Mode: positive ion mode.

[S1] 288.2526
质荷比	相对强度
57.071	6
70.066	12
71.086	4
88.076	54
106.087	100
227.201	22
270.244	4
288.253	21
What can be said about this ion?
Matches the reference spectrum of Lauryl diethanolamide. Formula C16H33NO3, ion [M+H]+, structure CCCCCCCCCCCC(=O)N(CCO)CCO. Chain isomers are possible. Compound class: Lipids and lipid-like molecules / Fatty Acyls. It comes off at 4.1 min.
Peak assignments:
- 57.071 = C4H9+
- 70.066 = C4H8N+
- 71.086 = C5H11+
- 88.076 = C4H10NO+
- 106.087 = C4H12NO2+
- 227.201 = C14H27O2+ loss of C2H7NO
- 270.244 = C16H32NO2+ loss of H2O
- 288.253 = C16H34NO3+ (precursor)

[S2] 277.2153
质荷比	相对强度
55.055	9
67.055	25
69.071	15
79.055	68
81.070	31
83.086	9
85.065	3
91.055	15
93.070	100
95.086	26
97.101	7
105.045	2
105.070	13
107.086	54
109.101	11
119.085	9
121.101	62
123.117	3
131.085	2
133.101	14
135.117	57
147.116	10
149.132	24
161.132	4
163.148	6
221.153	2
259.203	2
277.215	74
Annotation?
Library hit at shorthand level: FA 18:3;O | C18H30O3 | [M+H-H2O]+. Compound class: fatty acid. It comes off at 4.3 min.
Peak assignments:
- 55.055 = C4H7+
- 67.055 = C5H7+
- 69.071 = C5H9+
- 79.055 = C6H7+
- 81.070 = C6H9+
- 83.086 = C6H11+
- 85.065 = C5H9O+
- 91.055 = C7H7+
- 93.070 = C7H9+
- 95.086 = C7H11+
- 97.101 = C7H13+
- 105.070 = C8H9+
- 107.086 = C8H11+
- 109.101 = C8H13+
- 119.085 = C9H11+
- 121.101 = C9H13+
- 123.117 = C9H15+
- 131.085 = C10H11+
- 133.101 = C10H13+
- 135.117 = C10H15+
- 147.116 = C11H15+
- 149.132 = C11H17+
- 161.132 = C12H17+
- 163.148 = C12H19+
- 221.153 = C14H21O2+ loss of C4H8
- 277.215 = C18H29O2+ (precursor)

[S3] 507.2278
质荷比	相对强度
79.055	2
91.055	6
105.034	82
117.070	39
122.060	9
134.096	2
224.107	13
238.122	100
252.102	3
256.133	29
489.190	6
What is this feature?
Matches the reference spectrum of Asperphenamate. Formula C32H30N2O4, ion [M+H]+, structure O=C(NC(COC(=O)C(Cc1ccccc1)NC(=O)c1ccccc1)Cc1ccccc1)c1ccccc1. Class: Organic acids and derivatives > Carboxylic acids and derivatives. It comes off at 4.4 min.
Peak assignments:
- 79.055 = C6H7+
- 91.055 = C7H7+ benzyl/tropylium
- 105.034 = C7H5O+ benzoyl
- 117.070 = C9H9+
- 122.060 = C7H8NO+
- 134.096 = C9H12N+
- 224.107 = C15H14NO+
- 238.122 = C16H16NO+
- 252.102 = C16H14NO2+
- 256.133 = C16H18NO2+

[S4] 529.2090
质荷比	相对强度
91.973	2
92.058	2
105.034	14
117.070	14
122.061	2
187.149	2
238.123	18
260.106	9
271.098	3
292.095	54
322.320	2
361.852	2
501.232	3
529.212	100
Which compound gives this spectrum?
Putatively Asperphenamate (C32H30N2O4, [M+Na]+): O=C(NC(COC(=O)C(Cc1ccccc1)NC(=O)c1ccccc1)Cc1ccccc1)c1ccccc1. It comes off at 4.4 min.
Peak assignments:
- 105.034 = C7H5O+ benzoyl
- 117.070 = C9H9+
- 122.061 = C7H8NO+
- 238.123 = C16H16NO+
- 260.106 = C16H15NNaO+
- 292.095 = C16H15NNaO3+
- 529.212 = C32H30N2NaO4+ (precursor)

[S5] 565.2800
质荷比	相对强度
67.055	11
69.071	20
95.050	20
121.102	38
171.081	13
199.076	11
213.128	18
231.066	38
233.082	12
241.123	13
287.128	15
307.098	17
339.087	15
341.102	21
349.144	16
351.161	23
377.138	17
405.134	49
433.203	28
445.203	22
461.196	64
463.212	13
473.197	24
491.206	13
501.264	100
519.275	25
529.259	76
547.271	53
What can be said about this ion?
The ion is C33H41O8+. It comes off at 4.6 min.
Peak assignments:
- 67.055 = C5H7+
- 69.071 = C5H9+
- 95.050 = C6H7O+
- 121.102 = C9H13+
- 171.081 = C12H11O+
- 199.076 = C13H11O2+
- 213.128 = C15H17O+
- 231.066 = C13H11O4+
- 233.082 = C13H13O4+
- 241.123 = C16H17O2+
- 287.128 = C17H19O4+
- 307.098 = C19H15O4+
- 339.087 = C19H15O6+
- 341.102 = C19H17O6+
- 349.144 = C22H21O4+
- 351.161 = C22H23O4+
- 377.138 = C23H21O5+
- 405.134 = C24H21O6+
- 433.203 = C27H29O5+
- 445.203 = C28H29O5+
- 461.196 = C28H29O6+
- 463.212 = C28H31O6+
- 491.206 = C29H31O7+ loss of C4H10O
- 501.264 = C32H37O5+ loss of CH2O2 + H2O
- 519.275 = C32H39O6+ loss of CH2O2
- 529.259 = C33H37O6+ loss of 2 H2O
- 547.271 = C33H39O7+ loss of H2O

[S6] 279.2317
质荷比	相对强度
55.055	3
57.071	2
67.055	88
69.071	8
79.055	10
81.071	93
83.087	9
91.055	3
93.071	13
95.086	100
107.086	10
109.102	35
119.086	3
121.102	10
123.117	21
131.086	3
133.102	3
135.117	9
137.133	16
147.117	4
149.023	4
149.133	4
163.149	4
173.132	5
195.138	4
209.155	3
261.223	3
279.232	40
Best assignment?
The ion is C18H31O2+. Likely class: Fatty Acyls. It comes off at 4.7 min.
Peak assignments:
- 67.055 = C5H7+
- 69.071 = C5H9+
- 79.055 = C6H7+
- 81.071 = C6H9+
- 83.087 = C6H11+
- 93.071 = C7H9+
- 95.086 = C7H11+
- 107.086 = C8H11+
- 109.102 = C8H13+
- 121.102 = C9H13+
- 123.117 = C9H15+
- 135.117 = C10H15+
- 137.133 = C10H17+
- 279.232 = C18H31O2+ (precursor)

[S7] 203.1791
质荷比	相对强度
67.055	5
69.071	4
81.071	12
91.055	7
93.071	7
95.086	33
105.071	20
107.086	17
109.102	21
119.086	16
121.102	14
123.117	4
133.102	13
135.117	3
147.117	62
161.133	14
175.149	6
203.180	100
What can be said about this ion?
The ion is C15H23+. It comes off at 4.7 min.
Peak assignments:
- 67.055 = C5H7+
- 69.071 = C5H9+
- 81.071 = C6H9+
- 91.055 = C7H7+
- 93.071 = C7H9+
- 95.086 = C7H11+
- 105.071 = C8H9+ loss of C7H14
- 107.086 = C8H11+ loss of C7H12
- 109.102 = C8H13+ loss of C7H10
- 119.086 = C9H11+ loss of C6H12
- 121.102 = C9H13+ loss of C6H10
- 123.117 = C9H15+ loss of C6H8
- 133.102 = C10H13+ loss of C5H10
- 135.117 = C10H15+ loss of C5H8
- 147.117 = C11H15+ loss of C4H8
- 161.133 = C12H17+ loss of C3H6
- 175.149 = C13H19+ loss of C2H4
- 203.180 = C15H23+ (precursor)

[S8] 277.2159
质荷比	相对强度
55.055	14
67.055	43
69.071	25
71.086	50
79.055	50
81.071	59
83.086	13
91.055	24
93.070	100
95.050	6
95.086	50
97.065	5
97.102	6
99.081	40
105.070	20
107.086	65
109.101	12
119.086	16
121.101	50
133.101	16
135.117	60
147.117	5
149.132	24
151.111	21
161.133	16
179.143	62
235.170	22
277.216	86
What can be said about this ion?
The ion is C18H29O2+. It comes off at 4.7 min.
Peak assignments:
- 55.055 = C4H7+
- 67.055 = C5H7+
- 69.071 = C5H9+
- 71.086 = C5H11+
- 79.055 = C6H7+
- 81.071 = C6H9+
- 83.086 = C6H11+
- 91.055 = C7H7+
- 93.070 = C7H9+
- 95.050 = C6H7O+
- 95.086 = C7H11+
- 97.065 = C6H9O+
- 97.102 = C7H13+
- 99.081 = C6H11O+
- 105.070 = C8H9+
- 107.086 = C8H11+
- 109.101 = C8H13+
- 119.086 = C9H11+
- 121.101 = C9H13+
- 133.101 = C10H13+
- 135.117 = C10H15+
- 147.117 = C11H15+
- 149.132 = C11H17+
- 151.111 = C10H15O+
- 161.133 = C12H17+
- 179.143 = C12H19O+ loss of C6H10O
- 235.170 = C15H23O2+ loss of C3H6
- 277.216 = C18H29O2+ (precursor)

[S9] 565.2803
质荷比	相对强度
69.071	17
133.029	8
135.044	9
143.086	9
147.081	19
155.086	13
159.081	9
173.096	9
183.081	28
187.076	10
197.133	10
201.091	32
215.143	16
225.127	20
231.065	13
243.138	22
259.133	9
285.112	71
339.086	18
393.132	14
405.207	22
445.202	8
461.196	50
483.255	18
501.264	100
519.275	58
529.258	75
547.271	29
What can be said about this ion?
Likely formula C33H40O8 ([M+H]+, ion C33H41O8+). It comes off at 4.7 min.
Peak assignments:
- 69.071 = C5H9+
- 133.029 = C8H5O2+
- 135.044 = C8H7O2+
- 143.086 = C11H11+
- 147.081 = C10H11O+
- 155.086 = C12H11+
- 159.081 = C11H11O+
- 173.096 = C12H13O+
- 183.081 = C13H11O+
- 187.076 = C12H11O2+
- 197.133 = C15H17+
- 201.091 = C13H13O2+
- 215.143 = C15H19O+
- 225.127 = C16H17O+
- 231.065 = C13H11O4+
- 243.138 = C16H19O2+
- 259.133 = C16H19O3+
- 285.112 = C17H17O4+
- 339.086 = C19H15O6+
- 405.207 = C26H29O4+
- 445.202 = C28H29O5+
- 461.196 = C28H29O6+
- 483.255 = C32H35O4+ loss of CH6O4
- 501.264 = C32H37O5+ loss of CH2O2 + H2O
- 519.275 = C32H39O6+ loss of CH2O2
- 529.258 = C33H37O6+ loss of 2 H2O
- 547.271 = C33H39O7+ loss of H2O

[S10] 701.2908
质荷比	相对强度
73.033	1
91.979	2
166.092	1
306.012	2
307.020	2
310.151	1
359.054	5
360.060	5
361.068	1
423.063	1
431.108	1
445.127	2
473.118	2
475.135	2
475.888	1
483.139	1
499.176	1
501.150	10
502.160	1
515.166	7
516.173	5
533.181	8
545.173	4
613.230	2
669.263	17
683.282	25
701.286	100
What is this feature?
C36H43F2N2O10+ fits the precursor and fragments; [M+H]+ of C36H42F2N2O10. Structure not assigned. It comes off at 4.8 min.
Peak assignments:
- 475.135 = C22H23N2O10+
- 545.173 = C27H27F2N2O8+
- 669.263 = C35H39F2N2O9+ loss of CH4O
- 683.282 = C36H41F2N2O9+ loss of H2O
- 701.286 = C36H43F2N2O10+ (precursor)

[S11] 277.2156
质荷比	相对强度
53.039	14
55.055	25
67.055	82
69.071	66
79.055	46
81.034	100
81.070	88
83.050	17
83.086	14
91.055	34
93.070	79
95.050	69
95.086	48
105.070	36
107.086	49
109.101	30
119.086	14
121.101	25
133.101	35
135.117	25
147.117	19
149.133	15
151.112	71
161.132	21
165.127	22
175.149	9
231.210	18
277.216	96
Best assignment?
The ion is C18H29O2+. It comes off at 4.8 min.
Peak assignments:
- 53.039 = C4H5+
- 55.055 = C4H7+
- 67.055 = C5H7+
- 69.071 = C5H9+
- 79.055 = C6H7+
- 81.034 = C5H5O+
- 81.070 = C6H9+
- 83.050 = C5H7O+
- 83.086 = C6H11+
- 91.055 = C7H7+
- 93.070 = C7H9+
- 95.050 = C6H7O+
- 95.086 = C7H11+
- 105.070 = C8H9+
- 107.086 = C8H11+
- 109.101 = C8H13+
- 119.086 = C9H11+
- 121.101 = C9H13+
- 133.101 = C10H13+
- 135.117 = C10H15+
- 147.117 = C11H15+
- 149.133 = C11H17+
- 151.112 = C10H15O+
- 161.132 = C12H17+
- 165.127 = C11H17O+
- 175.149 = C13H19+
- 231.210 = C17H27+ loss of CH2O2
- 277.216 = C18H29O2+ (precursor)

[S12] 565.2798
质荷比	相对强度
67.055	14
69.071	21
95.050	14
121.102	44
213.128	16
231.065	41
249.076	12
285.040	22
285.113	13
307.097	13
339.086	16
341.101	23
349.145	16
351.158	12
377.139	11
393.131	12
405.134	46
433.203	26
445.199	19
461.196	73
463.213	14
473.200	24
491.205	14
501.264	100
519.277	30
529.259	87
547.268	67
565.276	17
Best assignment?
The ion is C33H41O8+. It comes off at 4.9 min.
Peak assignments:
- 67.055 = C5H7+
- 69.071 = C5H9+
- 95.050 = C6H7O+
- 121.102 = C9H13+
- 213.128 = C15H17O+
- 231.065 = C13H11O4+
- 249.076 = C13H13O5+
- 285.040 = C15H9O6+
- 285.113 = C17H17O4+
- 307.097 = C19H15O4+
- 339.086 = C19H15O6+
- 341.101 = C19H17O6+
- 349.145 = C22H21O4+
- 351.158 = C22H23O4+
- 377.139 = C23H21O5+
- 405.134 = C24H21O6+
- 433.203 = C27H29O5+
- 461.196 = C28H29O6+
- 463.213 = C28H31O6+
- 491.205 = C29H31O7+ loss of C4H10O
- 501.264 = C32H37O5+ loss of CH2O2 + H2O
- 519.277 = C32H39O6+ loss of CH2O2
- 529.259 = C33H37O6+ loss of 2 H2O
- 547.268 = C33H39O7+ loss of H2O
- 565.276 = C33H41O8+ (precursor)

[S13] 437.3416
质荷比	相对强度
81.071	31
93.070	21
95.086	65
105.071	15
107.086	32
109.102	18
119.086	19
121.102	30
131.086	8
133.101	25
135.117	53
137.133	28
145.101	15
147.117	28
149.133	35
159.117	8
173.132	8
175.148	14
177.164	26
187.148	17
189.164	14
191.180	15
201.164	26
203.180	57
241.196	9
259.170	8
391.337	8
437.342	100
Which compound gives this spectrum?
The ion is C30H45O2+. It comes off at 5.0 min.
Peak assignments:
- 81.071 = C6H9+
- 93.070 = C7H9+
- 95.086 = C7H11+
- 105.071 = C8H9+
- 107.086 = C8H11+
- 109.102 = C8H13+
- 119.086 = C9H11+
- 121.102 = C9H13+
- 131.086 = C10H11+
- 133.101 = C10H13+
- 135.117 = C10H15+
- 137.133 = C10H17+
- 145.101 = C11H13+
- 147.117 = C11H15+
- 149.133 = C11H17+
- 159.117 = C12H15+
- 173.132 = C13H17+
- 175.148 = C13H19+
- 177.164 = C13H21+
- 187.148 = C14H19+
- 189.164 = C14H21+
- 191.180 = C14H23+
- 201.164 = C15H21+
- 203.180 = C15H23+
- 241.196 = C18H25+
- 259.170 = C17H23O2+
- 391.337 = C29H43+ loss of CH2O2
- 437.342 = C30H45O2+ (precursor)

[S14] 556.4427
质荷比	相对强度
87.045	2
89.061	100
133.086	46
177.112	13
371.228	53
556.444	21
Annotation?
Likely formula C28H58O9 ([M+NH4]+, ion C28H62NO9+). Likely class: Organooxygen compounds. It comes off at 5.3 min.
Structure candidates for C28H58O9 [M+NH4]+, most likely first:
- Octaethylene glycol monododecyl ether, CCCCCCCCCCCCOCCOCCOCCOCCOCCOCCOCCOCCO 0.54
- none of these 0.46
Peak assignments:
- 89.061 = C4H9O2+
- 133.086 = C6H13O3+
- 177.112 = C8H17O4+
- 371.228 = C16H35O9+
- 556.444 = C28H62NO9+ (precursor)

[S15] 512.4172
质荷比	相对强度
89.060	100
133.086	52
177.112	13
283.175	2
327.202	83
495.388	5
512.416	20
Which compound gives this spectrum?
Likely formula C26H54O8 ([M+NH4]+, ion C26H58NO8+). Likely class: Organooxygen compounds. It comes off at 5.3 min.
Structure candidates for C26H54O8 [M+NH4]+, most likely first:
- Dodecylheptaglycol, CCCCCCCCCCCCOCCOCCOCCOCCOCCOCCOCCO 0.30
- CCCCCCCCCCC(C)OCCOCCOCCOCCOCCOCCOCCO (in silico) 0.05
- none of these 0.65
Peak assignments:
- 89.060 = C4H9O2+
- 133.086 = C6H13O3+
- 177.112 = C8H17O4+
- 327.202 = C14H31O8+
- 495.388 = C26H55O8+ loss of NH3
- 512.416 = C26H58NO8+ (precursor)

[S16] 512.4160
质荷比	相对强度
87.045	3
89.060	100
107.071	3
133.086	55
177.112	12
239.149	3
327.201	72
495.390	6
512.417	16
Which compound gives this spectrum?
Likely formula C26H54O8 ([M+NH4]+, ion C26H58NO8+). Likely class: Organooxygen compounds. It comes off at 5.4 min.
Structure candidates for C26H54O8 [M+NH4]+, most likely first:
- Dodecylheptaglycol, CCCCCCCCCCCCOCCOCCOCCOCCOCCOCCOCCO 0.30
- CCCCCCCCCCC(C)OCCOCCOCCOCCOCCOCCOCCO (in silico) 0.05
- none of these 0.65
Peak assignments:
- 89.060 = C4H9O2+
- 133.086 = C6H13O3+
- 177.112 = C8H17O4+
- 327.201 = C14H31O8+
- 495.390 = C26H55O8+ loss of NH3
- 512.417 = C26H58NO8+ (precursor)

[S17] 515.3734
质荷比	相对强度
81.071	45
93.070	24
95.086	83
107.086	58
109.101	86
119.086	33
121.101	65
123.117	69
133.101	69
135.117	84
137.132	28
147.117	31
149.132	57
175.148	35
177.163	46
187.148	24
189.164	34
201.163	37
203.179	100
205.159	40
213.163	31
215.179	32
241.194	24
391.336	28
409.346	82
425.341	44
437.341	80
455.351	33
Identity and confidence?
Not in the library, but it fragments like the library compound (C=C(C)C1CCC2(COC(C)=O)CCC3(C)C(CCC4C5(C)CCC(=O)C(C)(C)C5CCC43C)C12) offset by +31.9898 = +O2. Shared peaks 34, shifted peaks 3. Ion C32H51O5+, neutral C32H50O5. Likely change: two more oxygens. Treat the relationship as a lead only. It comes off at 5.4 min.
Peak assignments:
- 81.071 = C6H9+
- 93.070 = C7H9+
- 95.086 = C7H11+
- 107.086 = C8H11+
- 109.101 = C8H13+
- 119.086 = C9H11+
- 121.101 = C9H13+
- 123.117 = C9H15+
- 133.101 = C10H13+
- 135.117 = C10H15+
- 137.132 = C10H17+
- 147.117 = C11H15+
- 149.132 = C11H17+
- 175.148 = C13H19+
- 177.163 = C13H21+
- 187.148 = C14H19+
- 189.164 = C14H21+
- 203.179 = C15H23+
- 215.179 = C16H23+
- 437.341 = C30H45O2+ loss of C2H6O3
- 455.351 = C30H47O3+ loss of C2H4O2

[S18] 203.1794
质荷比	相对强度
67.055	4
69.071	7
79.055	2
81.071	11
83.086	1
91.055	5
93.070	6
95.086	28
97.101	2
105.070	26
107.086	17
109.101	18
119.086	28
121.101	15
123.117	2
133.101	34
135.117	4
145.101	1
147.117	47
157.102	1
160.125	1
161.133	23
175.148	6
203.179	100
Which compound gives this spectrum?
The ion is C15H23+. Possibly an in-source product of S17. It comes off at 5.4 min.
Peak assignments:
- 67.055 = C5H7+
- 69.071 = C5H9+
- 79.055 = C6H7+
- 81.071 = C6H9+
- 91.055 = C7H7+
- 93.070 = C7H9+
- 95.086 = C7H11+
- 105.070 = C8H9+ loss of C7H14
- 107.086 = C8H11+ loss of C7H12
- 109.101 = C8H13+ loss of C7H10
- 119.086 = C9H11+ loss of C6H12
- 121.101 = C9H13+ loss of C6H10
- 123.117 = C9H15+ loss of C6H8
- 133.101 = C10H13+ loss of C5H10
- 135.117 = C10H15+ loss of C5H8
- 147.117 = C11H15+ loss of C4H8
- 161.133 = C12H17+ loss of C3H6
- 175.148 = C13H19+ loss of C2H4
- 203.179 = C15H23+ (precursor)

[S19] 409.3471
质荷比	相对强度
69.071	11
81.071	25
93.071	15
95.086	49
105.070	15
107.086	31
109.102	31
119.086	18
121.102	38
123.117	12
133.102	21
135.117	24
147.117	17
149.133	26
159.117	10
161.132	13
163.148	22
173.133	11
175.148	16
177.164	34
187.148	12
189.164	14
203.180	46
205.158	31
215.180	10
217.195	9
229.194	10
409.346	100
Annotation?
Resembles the [M+H]+ spectrum of 17(21)-Hopen-6-one (CC(C)C1=C2CCC3(C)C(CCC4C5(C)CCCC(C)(C)C5C(=O)CC43C)C2(C)CC1, m/z 425.3778); the precursor differs by -CH4. (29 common, 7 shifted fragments) That gives C29H44O ([M+H]+). The formula is firmer than the structure. Co-elutes with S17, which gives this ion as a fragment: possibly formed in the source. It comes off at 5.4 min.
Peak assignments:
- 69.071 = C5H9+
- 81.071 = C6H9+
- 93.071 = C7H9+
- 95.086 = C7H11+
- 105.070 = C8H9+
- 107.086 = C8H11+
- 109.102 = C8H13+
- 119.086 = C9H11+
- 121.102 = C9H13+
- 123.117 = C9H15+
- 133.102 = C10H13+
- 135.117 = C10H15+
- 147.117 = C11H15+
- 149.133 = C11H17+
- 159.117 = C12H15+
- 161.132 = C12H17+
- 163.148 = C12H19+
- 173.133 = C13H17+
- 175.148 = C13H19+
- 177.164 = C13H21+
- 187.148 = C14H19+
- 189.164 = C14H21+
- 203.180 = C15H23+
- 205.158 = C14H21O+
- 217.195 = C16H25+
- 409.346 = C29H45O+ (precursor)

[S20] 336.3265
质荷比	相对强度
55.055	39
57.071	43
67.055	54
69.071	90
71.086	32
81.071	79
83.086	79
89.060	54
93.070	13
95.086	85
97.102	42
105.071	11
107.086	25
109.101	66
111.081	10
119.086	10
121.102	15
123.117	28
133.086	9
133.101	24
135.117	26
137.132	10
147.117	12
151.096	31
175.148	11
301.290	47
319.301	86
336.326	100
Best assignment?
The ion is C22H42NO+. It comes off at 5.5 min.
Peak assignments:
- 55.055 = C4H7+
- 57.071 = C4H9+
- 67.055 = C5H7+
- 69.071 = C5H9+
- 71.086 = C5H11+
- 81.071 = C6H9+
- 83.086 = C6H11+
- 93.070 = C7H9+
- 95.086 = C7H11+
- 97.102 = C7H13+
- 105.071 = C8H9+
- 107.086 = C8H11+
- 109.101 = C8H13+
- 111.081 = C7H11O+
- 119.086 = C9H11+
- 121.102 = C9H13+
- 123.117 = C9H15+
- 133.101 = C10H13+
- 135.117 = C10H15+
- 137.132 = C10H17+
- 147.117 = C11H15+
- 175.148 = C13H19+
- 301.290 = C22H37+ loss of H2O + NH3
- 319.301 = C22H39O+ loss of NH3
- 336.326 = C22H42NO+ (precursor)

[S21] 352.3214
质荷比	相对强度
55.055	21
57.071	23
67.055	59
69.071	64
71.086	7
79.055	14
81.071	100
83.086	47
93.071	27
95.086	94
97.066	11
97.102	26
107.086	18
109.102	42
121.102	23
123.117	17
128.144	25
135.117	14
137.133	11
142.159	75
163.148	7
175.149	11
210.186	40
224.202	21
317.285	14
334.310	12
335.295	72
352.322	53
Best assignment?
The ion is C22H42NO2+. It comes off at 5.5 min.
Peak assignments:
- 55.055 = C4H7+
- 57.071 = C4H9+
- 67.055 = C5H7+
- 69.071 = C5H9+
- 71.086 = C5H11+
- 79.055 = C6H7+
- 81.071 = C6H9+
- 83.086 = C6H11+
- 93.071 = C7H9+
- 95.086 = C7H11+
- 97.066 = C6H9O+
- 97.102 = C7H13+
- 107.086 = C8H11+
- 109.102 = C8H13+
- 121.102 = C9H13+
- 123.117 = C9H15+
- 128.144 = C8H18N+
- 135.117 = C10H15+
- 137.133 = C10H17+
- 142.159 = C9H20N+
- 163.148 = C12H19+
- 175.149 = C13H19+
- 210.186 = C13H24NO+
- 224.202 = C14H26NO+
- 317.285 = C22H37O+ loss of H2O + NH3
- 334.310 = C22H40NO+ loss of H2O
- 335.295 = C22H39O2+ loss of NH3
- 352.322 = C22H42NO2+ (precursor)

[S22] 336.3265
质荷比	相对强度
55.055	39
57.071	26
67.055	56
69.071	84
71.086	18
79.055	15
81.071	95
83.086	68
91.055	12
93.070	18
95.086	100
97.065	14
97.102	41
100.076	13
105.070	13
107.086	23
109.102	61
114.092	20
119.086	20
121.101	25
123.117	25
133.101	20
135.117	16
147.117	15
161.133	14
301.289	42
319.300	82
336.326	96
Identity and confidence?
The ion is C22H42NO+. It comes off at 5.5 min.
Peak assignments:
- 55.055 = C4H7+
- 57.071 = C4H9+
- 67.055 = C5H7+
- 69.071 = C5H9+
- 71.086 = C5H11+
- 79.055 = C6H7+
- 81.071 = C6H9+
- 83.086 = C6H11+
- 91.055 = C7H7+
- 93.070 = C7H9+
- 95.086 = C7H11+
- 97.065 = C6H9O+
- 97.102 = C7H13+
- 100.076 = C5H10NO+
- 105.070 = C8H9+
- 107.086 = C8H11+
- 109.102 = C8H13+
- 114.092 = C6H12NO+
- 119.086 = C9H11+
- 121.101 = C9H13+
- 123.117 = C9H15+
- 133.101 = C10H13+
- 135.117 = C10H15+
- 147.117 = C11H15+
- 161.133 = C12H17+
- 301.289 = C22H37+ loss of H2O + NH3
- 319.300 = C22H39O+ loss of NH3
- 336.326 = C22H42NO+ (precursor)

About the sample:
Sample origin: Garcinia hanburyi
MS platform: Q Exactive
This injection: extract: ethyl acetate (100%); material: leaves; method: Q Exactive, reverse phase C18, ESI positive
Data set: sdiv ecometabolomics toydataset
Keywords: ecometabolomics
MassIVE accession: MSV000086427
